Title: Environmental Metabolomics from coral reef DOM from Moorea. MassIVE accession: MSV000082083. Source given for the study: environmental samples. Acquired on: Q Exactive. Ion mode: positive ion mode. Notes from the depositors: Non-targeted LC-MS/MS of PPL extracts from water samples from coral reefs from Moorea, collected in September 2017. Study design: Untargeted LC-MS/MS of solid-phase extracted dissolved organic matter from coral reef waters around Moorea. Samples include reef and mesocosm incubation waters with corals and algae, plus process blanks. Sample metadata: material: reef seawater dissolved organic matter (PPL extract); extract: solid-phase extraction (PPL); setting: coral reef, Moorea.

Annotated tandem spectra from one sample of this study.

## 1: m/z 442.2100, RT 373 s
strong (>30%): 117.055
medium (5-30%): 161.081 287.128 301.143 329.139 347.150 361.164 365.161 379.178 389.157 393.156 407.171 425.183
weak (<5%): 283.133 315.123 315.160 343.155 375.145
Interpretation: C21H32NO9+; most likely C21H28O9 as [M+NH4]+. No structure assigned. (p = 0.95).
Annotated peaks: 407.171 = C21H27O8+ | 393.156 = C20H25O8+ | 375.145 = C20H23O7+ | 365.161 = C19H25O7+ | 361.164 = C20H25O6+ | 347.150 = C19H23O6+ | 343.155 = C20H23O5+ | 329.139 = C19H21O5+ | 315.160 = C19H23O4+ | 315.123 = C18H19O5+ | 301.143 = C18H21O4+ | 283.133 = C18H19O3+ | 161.081 = C7H13O4+ | 117.055 = C5H9O3+

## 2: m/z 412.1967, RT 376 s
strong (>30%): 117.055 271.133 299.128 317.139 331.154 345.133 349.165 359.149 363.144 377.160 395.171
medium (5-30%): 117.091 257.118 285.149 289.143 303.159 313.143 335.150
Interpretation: C20H30NO8+; most likely C20H26O8 as [M+NH4]+. No structure assigned. (p = 0.95).
Annotated peaks: 395.171 = C20H27O8+ | 377.160 = C20H25O7+ | 363.144 = C19H23O7+ | 359.149 = C20H23O6+ | 349.165 = C19H25O6+ | 345.133 = C19H21O6+ | 335.150 = C18H23O6+ | 331.154 = C19H23O5+ | 317.139 = C18H21O5+ | 313.143 = C19H21O4+ | 303.159 = C18H23O4+ | 299.128 = C18H19O4+ | 289.143 = C17H21O4+ | 285.149 = C18H21O3+ | 271.133 = C17H19O3+ | 117.091 = C6H13O2+ | 117.055 = C5H9O3+

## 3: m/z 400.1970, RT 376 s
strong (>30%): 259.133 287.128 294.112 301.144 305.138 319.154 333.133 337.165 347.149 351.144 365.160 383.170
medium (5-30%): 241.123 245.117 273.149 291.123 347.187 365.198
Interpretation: C19H30NO8+; most likely C19H26O8 as [M+NH4]+. No structure assigned. (p = 0.95).
Annotated peaks: 383.170 = C19H27O8+ | 365.160 = C19H25O7+ | 351.144 = C18H23O7+ | 347.149 = C19H23O6+ | 337.165 = C18H25O6+ | 333.133 = C18H21O6+ | 319.154 = C18H23O5+ | 305.138 = C17H21O5+ | 301.144 = C18H21O4+ | 291.123 = C16H19O5+ | 287.128 = C17H19O4+ | 273.149 = C17H21O3+ | 259.133 = C16H19O3+ | 241.123 = C16H17O2+

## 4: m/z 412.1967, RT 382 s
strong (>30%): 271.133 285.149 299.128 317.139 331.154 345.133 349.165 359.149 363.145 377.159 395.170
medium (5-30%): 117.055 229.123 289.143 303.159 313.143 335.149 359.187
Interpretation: C20H30NO8+; most likely C20H26O8 as [M+NH4]+. No structure assigned. (p = 0.95).
Annotated peaks: 395.170 = C20H27O8+ | 377.159 = C20H25O7+ | 363.145 = C19H23O7+ | 359.149 = C20H23O6+ | 349.165 = C19H25O6+ | 345.133 = C19H21O6+ | 335.149 = C18H23O6+ | 331.154 = C19H23O5+ | 317.139 = C18H21O5+ | 313.143 = C19H21O4+ | 303.159 = C18H23O4+ | 299.128 = C18H19O4+ | 289.143 = C17H21O4+ | 285.149 = C18H21O3+ | 271.133 = C17H19O3+ | 229.123 = C15H17O2+ | 117.055 = C5H9O3+

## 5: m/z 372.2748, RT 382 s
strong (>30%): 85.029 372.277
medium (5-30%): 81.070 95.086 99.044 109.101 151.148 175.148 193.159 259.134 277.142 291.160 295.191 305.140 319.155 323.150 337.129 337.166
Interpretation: [M+H]+ of CAR 13:1;O, C20H37NO5 (rule-based lipid annotation).
Annotated peaks: 372.277 = C20H38NO5+ (precursor) | 295.191 = C17H27O4+ | 193.159 = C13H21O+ | 175.148 = C13H19+ | 151.148 = C11H19+ | 109.101 = C8H13+ | 99.044 = C5H7O2+ | 95.086 = C7H11+ | 85.029 = C4H5O2+ | 81.070 = C6H9+

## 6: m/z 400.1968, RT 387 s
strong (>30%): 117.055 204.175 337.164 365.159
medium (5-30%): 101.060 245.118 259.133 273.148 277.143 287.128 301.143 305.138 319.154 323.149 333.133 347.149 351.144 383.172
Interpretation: The ion is C19H30NO8+. (p = 1.00).
Annotated peaks: 383.172 = C19H27O8+ | 365.159 = C19H25O7+ | 351.144 = C18H23O7+ | 347.149 = C19H23O6+ | 337.164 = C18H25O6+ | 333.133 = C18H21O6+ | 323.149 = C17H23O6+ | 319.154 = C18H23O5+ | 305.138 = C17H21O5+ | 301.143 = C18H21O4+ | 287.128 = C17H19O4+ | 277.143 = C16H21O4+ | 273.148 = C17H21O3+ | 259.133 = C16H19O3+ | 204.175 = C14H22N+ | 117.055 = C5H9O3+ | 101.060 = C5H9O2+

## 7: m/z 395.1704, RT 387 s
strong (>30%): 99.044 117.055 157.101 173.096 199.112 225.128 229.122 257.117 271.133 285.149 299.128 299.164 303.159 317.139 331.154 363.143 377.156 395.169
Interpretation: C20H27O8+; most likely C20H26O8 as [M+H]+. No structure assigned. (p = 0.94).
Annotated peaks: 395.169 = C20H27O8+ (precursor) | 363.143 = C19H23O7+ | 331.154 = C19H23O5+ | 317.139 = C18H21O5+ | 303.159 = C18H23O4+ | 299.164 = C19H23O3+ | 299.128 = C18H19O4+ | 285.149 = C18H21O3+ | 271.133 = C17H19O3+ | 257.117 = C16H17O3+ | 229.122 = C15H17O2+ | 225.128 = C16H17O+ | 199.112 = C14H15O+ | 173.096 = C12H13O+ | 157.101 = C12H13+ | 117.055 = C5H9O3+ | 99.044 = C5H7O2+

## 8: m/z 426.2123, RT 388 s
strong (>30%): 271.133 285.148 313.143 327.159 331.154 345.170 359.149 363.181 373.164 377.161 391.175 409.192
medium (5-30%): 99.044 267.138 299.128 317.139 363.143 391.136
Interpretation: C21H32NO8+; most likely C21H28O8 as [M+NH4]+. No structure assigned. (p = 0.96).
Annotated peaks: 391.175 = C21H27O7+ | 377.161 = C20H25O7+ | 373.164 = C21H25O6+ | 363.181 = C20H27O6+ | 363.143 = C19H23O7+ | 359.149 = C20H23O6+ | 345.170 = C20H25O5+ | 331.154 = C19H23O5+ | 327.159 = C20H23O4+ | 317.139 = C18H21O5+ | 313.143 = C19H21O4+ | 299.128 = C18H19O4+ | 285.148 = C18H21O3+ | 267.138 = C18H19O2+ | 99.044 = C5H7O2+

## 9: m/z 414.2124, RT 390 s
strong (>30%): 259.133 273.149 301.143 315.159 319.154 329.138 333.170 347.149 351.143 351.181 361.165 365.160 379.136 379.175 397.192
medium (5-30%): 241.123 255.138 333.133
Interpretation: C20H32NO8+; most likely C20H28O8 as [M+NH4]+. No structure assigned. (p = 0.98).
Annotated peaks: 379.175 = C20H27O7+ | 365.160 = C19H25O7+ | 361.165 = C20H25O6+ | 351.181 = C19H27O6+ | 351.143 = C18H23O7+ | 347.149 = C19H23O6+ | 333.170 = C19H25O5+ | 333.133 = C18H21O6+ | 329.138 = C19H21O5+ | 319.154 = C18H23O5+ | 315.159 = C19H23O4+ | 301.143 = C18H21O4+ | 273.149 = C17H21O3+ | 255.138 = C17H19O2+

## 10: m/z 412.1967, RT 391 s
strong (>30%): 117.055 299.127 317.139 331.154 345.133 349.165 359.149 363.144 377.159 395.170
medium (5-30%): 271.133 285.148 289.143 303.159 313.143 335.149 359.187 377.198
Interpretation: C20H30NO8+; most likely C20H26O8 as [M+NH4]+. No structure assigned. (p = 0.96).
Annotated peaks: 395.170 = C20H27O8+ | 377.159 = C20H25O7+ | 363.144 = C19H23O7+ | 359.149 = C20H23O6+ | 349.165 = C19H25O6+ | 345.133 = C19H21O6+ | 335.149 = C18H23O6+ | 331.154 = C19H23O5+ | 317.139 = C18H21O5+ | 313.143 = C19H21O4+ | 303.159 = C18H23O4+ | 299.127 = C18H19O4+ | 289.143 = C17H21O4+ | 285.148 = C18H21O3+ | 271.133 = C17H19O3+ | 117.055 = C5H9O3+

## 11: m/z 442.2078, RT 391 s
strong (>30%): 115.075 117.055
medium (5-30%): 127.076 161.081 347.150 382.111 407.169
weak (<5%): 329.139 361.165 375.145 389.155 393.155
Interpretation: C21H32NO9+; most likely C21H28O9 as [M+NH4]+. No structure assigned. (p = 0.96).
Annotated peaks: 393.155 = C20H25O8+ | 375.145 = C20H23O7+ | 361.165 = C20H25O6+ | 347.150 = C19H23O6+ | 329.139 = C19H21O5+ | 161.081 = C7H13O4+ | 127.076 = C7H11O2+ | 117.055 = C5H9O3+ | 115.075 = C6H11O2+

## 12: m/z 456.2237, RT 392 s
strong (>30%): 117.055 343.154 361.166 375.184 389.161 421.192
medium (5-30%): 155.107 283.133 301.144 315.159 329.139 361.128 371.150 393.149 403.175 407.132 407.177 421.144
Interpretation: C22H34NO9+; most likely C22H30O9 as [M+NH4]+. No structure assigned. (p = 0.95).
Annotated peaks: 403.175 = C22H27O7+ | 389.161 = C21H25O7+ | 371.150 = C21H23O6+ | 361.166 = C20H25O6+ | 361.128 = C19H21O7+ | 343.154 = C20H23O5+ | 329.139 = C19H21O5+ | 315.159 = C19H23O4+ | 155.107 = C9H15O2+ | 117.055 = C5H9O3+

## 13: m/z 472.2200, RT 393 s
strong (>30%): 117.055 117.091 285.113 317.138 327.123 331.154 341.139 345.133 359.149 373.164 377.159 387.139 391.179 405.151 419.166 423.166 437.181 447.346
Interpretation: C22H34NO10+; most likely C22H30O10 as [M+NH4]+. No structure assigned. (p = 0.96).
Annotated peaks: 437.181 = C22H29O9+ | 423.166 = C21H27O9+ | 377.159 = C20H25O7+ | 373.164 = C21H25O6+ | 359.149 = C20H23O6+ | 345.133 = C19H21O6+ | 341.139 = C20H21O5+ | 331.154 = C19H23O5+ | 327.123 = C19H19O5+ | 117.091 = C6H13O2+ | 117.055 = C5H9O3+

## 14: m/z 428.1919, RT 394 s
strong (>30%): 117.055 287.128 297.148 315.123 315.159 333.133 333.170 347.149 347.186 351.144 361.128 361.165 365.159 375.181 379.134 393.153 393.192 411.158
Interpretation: C20H30NO9+; most likely C20H26O9 as [M+NH4]+. No structure assigned. (p = 0.96).
Annotated peaks: 393.153 = C20H25O8+ | 365.159 = C19H25O7+ | 361.128 = C19H21O7+ | 351.144 = C18H23O7+ | 347.149 = C19H23O6+ | 333.170 = C19H25O5+ | 333.133 = C18H21O6+ | 315.159 = C19H23O4+ | 315.123 = C18H19O5+ | 297.148 = C19H21O3+ | 287.128 = C17H19O4+ | 117.055 = C5H9O3+

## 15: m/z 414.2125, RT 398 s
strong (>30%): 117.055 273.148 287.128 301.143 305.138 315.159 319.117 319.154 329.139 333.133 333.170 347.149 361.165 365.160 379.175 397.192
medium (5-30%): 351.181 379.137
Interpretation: C20H32NO8+; most likely C20H28O8 as [M+NH4]+. No structure assigned. (p = 0.97).
Annotated peaks: 379.175 = C20H27O7+ | 365.160 = C19H25O7+ | 361.165 = C20H25O6+ | 351.181 = C19H27O6+ | 347.149 = C19H23O6+ | 333.170 = C19H25O5+ | 333.133 = C18H21O6+ | 329.139 = C19H21O5+ | 319.154 = C18H23O5+ | 319.117 = C17H19O6+ | 315.159 = C19H23O4+ | 305.138 = C17H21O5+ | 301.143 = C18H21O4+ | 287.128 = C17H19O4+ | 273.148 = C17H21O3+ | 117.055 = C5H9O3+

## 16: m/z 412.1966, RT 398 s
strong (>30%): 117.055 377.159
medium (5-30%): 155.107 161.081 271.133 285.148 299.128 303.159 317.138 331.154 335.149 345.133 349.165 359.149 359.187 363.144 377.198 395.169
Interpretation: C20H30NO8+; most likely C20H26O8 as [M+NH4]+. No structure assigned. (p = 0.98).
Annotated peaks: 377.159 = C20H25O7+ | 363.144 = C19H23O7+ | 359.149 = C20H23O6+ | 349.165 = C19H25O6+ | 345.133 = C19H21O6+ | 335.149 = C18H23O6+ | 331.154 = C19H23O5+ | 317.138 = C18H21O5+ | 303.159 = C18H23O4+ | 299.128 = C18H19O4+ | 285.148 = C18H21O3+ | 271.133 = C17H19O3+ | 161.081 = C7H13O4+ | 155.107 = C9H15O2+ | 117.055 = C5H9O3+

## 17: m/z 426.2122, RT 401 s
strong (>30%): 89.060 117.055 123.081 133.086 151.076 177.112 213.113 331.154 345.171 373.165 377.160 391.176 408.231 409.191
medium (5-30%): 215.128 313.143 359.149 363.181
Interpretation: C21H32NO8+; most likely C21H28O8 as [M+NH4]+. No structure assigned. (p = 0.98).
Annotated peaks: 391.176 = C21H27O7+ | 377.160 = C20H25O7+ | 373.165 = C21H25O6+ | 363.181 = C20H27O6+ | 359.149 = C20H23O6+ | 345.171 = C20H25O5+ | 331.154 = C19H23O5+ | 313.143 = C19H21O4+ | 215.128 = C11H19O4+ | 213.113 = C11H17O4+ | 177.112 = C8H17O4+ | 151.076 = C9H11O2+ | 133.086 = C6H13O3+ | 123.081 = C8H11O+ | 117.055 = C5H9O3+ | 89.060 = C4H9O2+

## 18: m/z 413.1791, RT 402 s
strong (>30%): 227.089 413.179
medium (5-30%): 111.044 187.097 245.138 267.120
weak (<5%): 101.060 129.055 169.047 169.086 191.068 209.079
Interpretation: C18H30NaO9+; most likely C18H30O9 as [M+Na]+. No structure assigned. (p = 0.98).
Annotated peaks: 413.179 = C18H30NaO9+ (precursor) | 267.120 = C12H20NaO5+ | 245.138 = C12H21O5+ | 227.089 = C9H16NaO5+ | 209.079 = C9H14NaO4+ | 191.068 = C9H12NaO3+ | 187.097 = C9H15O4+ | 169.086 = C9H13O3+ | 169.047 = C6H10NaO4+ | 129.055 = C6H9O3+ | 111.044 = C6H7O2+ | 101.060 = C5H9O2+

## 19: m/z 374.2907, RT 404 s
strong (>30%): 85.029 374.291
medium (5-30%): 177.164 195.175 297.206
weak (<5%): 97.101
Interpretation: Lipid: CAR 13:0;O (C20H39NO5, [M+H]+). The places of the oxygens and of any double bond are not determined.
Annotated peaks: 374.291 = C20H40NO5+ (precursor) | 297.206 = C17H29O4+ | 195.175 = C13H23O+ | 177.164 = C13H21+ | 97.101 = C7H13+ | 85.029 = C4H5O2+

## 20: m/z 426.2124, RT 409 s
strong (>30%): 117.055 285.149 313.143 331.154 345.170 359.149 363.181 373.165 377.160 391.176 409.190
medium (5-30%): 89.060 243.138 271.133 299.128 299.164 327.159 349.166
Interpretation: C21H32NO8+; most likely C21H28O8 as [M+NH4]+. No structure assigned. (p = 0.96).
Annotated peaks: 391.176 = C21H27O7+ | 377.160 = C20H25O7+ | 373.165 = C21H25O6+ | 363.181 = C20H27O6+ | 359.149 = C20H23O6+ | 349.166 = C19H25O6+ | 345.170 = C20H25O5+ | 331.154 = C19H23O5+ | 327.159 = C20H23O4+ | 313.143 = C19H21O4+ | 299.164 = C19H23O3+ | 299.128 = C18H19O4+ | 285.149 = C18H21O3+ | 243.138 = C16H19O2+ | 117.055 = C5H9O3+ | 89.060 = C4H9O2+

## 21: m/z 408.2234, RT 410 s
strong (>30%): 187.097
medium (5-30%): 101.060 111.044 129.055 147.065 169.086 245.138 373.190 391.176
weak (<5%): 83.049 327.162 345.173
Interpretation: C18H34NO9+; most likely C18H30O9 as [M+NH4]+. No structure assigned. Class: Carboxylic acids and derivatives. (p = 0.97).
Chance of each structure for C18H30O9 [M+NH4]+: CC(COC(=O)CCCCC(=O)O)OCC(C)OC(=O)CCCCC(=O)O: 0.19 | CC(COCC(C)OC(=O)CCCCC(=O)O)OC(=O)CCCCC(=O)O (in silico): 0.08 | other: 0.73
Annotated peaks: 245.138 = C12H21O5+ | 187.097 = C9H15O4+ | 169.086 = C9H13O3+ | 147.065 = C6H11O4+ | 129.055 = C6H9O3+ | 111.044 = C6H7O2+ | 101.060 = C5H9O2+ | 83.049 = C5H7O+

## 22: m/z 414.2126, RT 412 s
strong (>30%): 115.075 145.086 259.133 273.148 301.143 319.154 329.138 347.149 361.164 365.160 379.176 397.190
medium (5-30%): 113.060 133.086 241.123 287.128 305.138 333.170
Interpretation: C20H32NO8+; most likely C20H28O8 as [M+NH4]+. No structure assigned. (p = 0.96).
Annotated peaks: 379.176 = C20H27O7+ | 365.160 = C19H25O7+ | 361.164 = C20H25O6+ | 347.149 = C19H23O6+ | 333.170 = C19H25O5+ | 329.138 = C19H21O5+ | 319.154 = C18H23O5+ | 305.138 = C17H21O5+ | 301.143 = C18H21O4+ | 287.128 = C17H19O4+ | 273.148 = C17H21O3+ | 145.086 = C7H13O3+ | 133.086 = C6H13O3+ | 115.075 = C6H11O2+ | 113.060 = C6H9O2+

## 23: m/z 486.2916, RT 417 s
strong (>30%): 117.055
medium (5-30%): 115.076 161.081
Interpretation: C21H44NO11+; most likely C21H40O11 as [M+NH4]+. No structure assigned. Class: Carboxylic acids and derivatives. (p = 0.96).
Chance of each structure: C=COCCOCCOCCOCCOCCOCCOCCOCCOCC(=O)OC as [M+NH4]+: 0.50 | COC(=O)COCCOCCOCCOCCOCCOCCOCCOCCOCCN as [M+H]+: 0.05 | other: 0.45
Annotated peaks: 161.081 = C7H13O4+ | 117.055 = C5H9O3+ | 115.076 = C6H11O2+

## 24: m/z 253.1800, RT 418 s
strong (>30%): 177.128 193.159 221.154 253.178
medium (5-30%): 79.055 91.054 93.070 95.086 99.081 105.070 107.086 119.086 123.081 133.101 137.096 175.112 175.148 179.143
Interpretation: C15H25O3+; most likely C15H24O3 as [M+H]+. No structure assigned. (p = 0.90).
Annotated peaks: 253.178 = C15H25O3+ (precursor) | 221.154 = C14H21O2+ | 193.159 = C13H21O+ | 179.143 = C12H19O+ | 177.128 = C12H17O+ | 175.148 = C13H19+ | 175.112 = C12H15O+ | 137.096 = C9H13O+ | 133.101 = C10H13+ | 123.081 = C8H11O+ | 119.086 = C9H11+ | 107.086 = C8H11+ | 105.070 = C8H9+ | 99.081 = C6H11O+ | 95.086 = C7H11+ | 93.070 = C7H9+ | 91.054 = C7H7+ | 79.055 = C6H7+

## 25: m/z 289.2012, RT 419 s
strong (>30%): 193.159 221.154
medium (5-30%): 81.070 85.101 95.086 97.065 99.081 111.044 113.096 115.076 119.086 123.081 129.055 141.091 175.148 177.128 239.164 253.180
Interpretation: C15H29O5+; most likely C15H28O5 as [M+H]+. No structure assigned. (p = 0.99).
Annotated peaks: 253.180 = C15H25O3+ | 239.164 = C14H23O3+ | 221.154 = C14H21O2+ | 193.159 = C13H21O+ | 177.128 = C12H17O+ | 175.148 = C13H19+ | 141.091 = C8H13O2+ | 129.055 = C6H9O3+ | 123.081 = C8H11O+ | 119.086 = C9H11+ | 115.076 = C6H11O2+ | 113.096 = C7H13O+ | 111.044 = C6H7O2+ | 99.081 = C6H11O+ | 97.065 = C6H9O+ | 95.086 = C7H11+ | 85.101 = C6H13+ | 81.070 = C6H9+

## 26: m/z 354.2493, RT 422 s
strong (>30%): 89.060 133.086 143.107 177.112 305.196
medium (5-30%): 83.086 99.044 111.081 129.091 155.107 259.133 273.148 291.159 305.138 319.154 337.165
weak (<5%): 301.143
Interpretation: C16H36NO7+; most likely C16H32O7 as [M+NH4]+. No structure assigned. (p = 0.99).
Annotated peaks: 305.196 = C15H29O6+ | 177.112 = C8H17O4+ | 155.107 = C9H15O2+ | 143.107 = C8H15O2+ | 133.086 = C6H13O3+ | 129.091 = C7H13O2+ | 111.081 = C7H11O+ | 99.044 = C5H7O2+ | 89.060 = C4H9O2+ | 83.086 = C6H11+

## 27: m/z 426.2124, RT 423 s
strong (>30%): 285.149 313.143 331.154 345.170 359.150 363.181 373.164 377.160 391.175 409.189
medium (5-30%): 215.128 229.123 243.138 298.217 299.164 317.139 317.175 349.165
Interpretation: The ion is C21H32NO8+. (p = 1.00).
Annotated peaks: 391.175 = C21H27O7+ | 377.160 = C20H25O7+ | 373.164 = C21H25O6+ | 363.181 = C20H27O6+ | 359.150 = C20H23O6+ | 349.165 = C19H25O6+ | 345.170 = C20H25O5+ | 331.154 = C19H23O5+ | 317.175 = C19H25O4+ | 317.139 = C18H21O5+ | 313.143 = C19H21O4+ | 299.164 = C19H23O3+ | 285.149 = C18H21O3+ | 243.138 = C16H19O2+ | 229.123 = C15H17O2+ | 215.128 = C11H19O4+

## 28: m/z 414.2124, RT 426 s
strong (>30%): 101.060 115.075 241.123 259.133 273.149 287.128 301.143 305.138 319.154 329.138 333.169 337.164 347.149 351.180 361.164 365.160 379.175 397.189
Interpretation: C20H32NO8+; most likely C20H28O8 as [M+NH4]+. No structure assigned. (p = 0.96).
Annotated peaks: 379.175 = C20H27O7+ | 365.160 = C19H25O7+ | 361.164 = C20H25O6+ | 351.180 = C19H27O6+ | 347.149 = C19H23O6+ | 337.164 = C18H25O6+ | 333.169 = C19H25O5+ | 329.138 = C19H21O5+ | 319.154 = C18H23O5+ | 305.138 = C17H21O5+ | 301.143 = C18H21O4+ | 287.128 = C17H19O4+ | 273.149 = C17H21O3+ | 115.075 = C6H11O2+ | 101.060 = C5H9O2+

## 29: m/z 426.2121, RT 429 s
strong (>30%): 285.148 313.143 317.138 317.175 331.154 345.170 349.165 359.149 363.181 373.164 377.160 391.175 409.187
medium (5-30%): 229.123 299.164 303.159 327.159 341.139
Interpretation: C21H32NO8+; most likely C21H28O8 as [M+NH4]+. No structure assigned. (p = 0.94).
Annotated peaks: 409.187 = C21H29O8+ | 391.175 = C21H27O7+ | 377.160 = C20H25O7+ | 373.164 = C21H25O6+ | 363.181 = C20H27O6+ | 359.149 = C20H23O6+ | 349.165 = C19H25O6+ | 345.170 = C20H25O5+ | 341.139 = C20H21O5+ | 331.154 = C19H23O5+ | 327.159 = C20H23O4+ | 317.175 = C19H25O4+ | 317.138 = C18H21O5+ | 313.143 = C19H21O4+ | 303.159 = C18H23O4+ | 299.164 = C19H23O3+ | 285.148 = C18H21O3+ | 229.123 = C15H17O2+
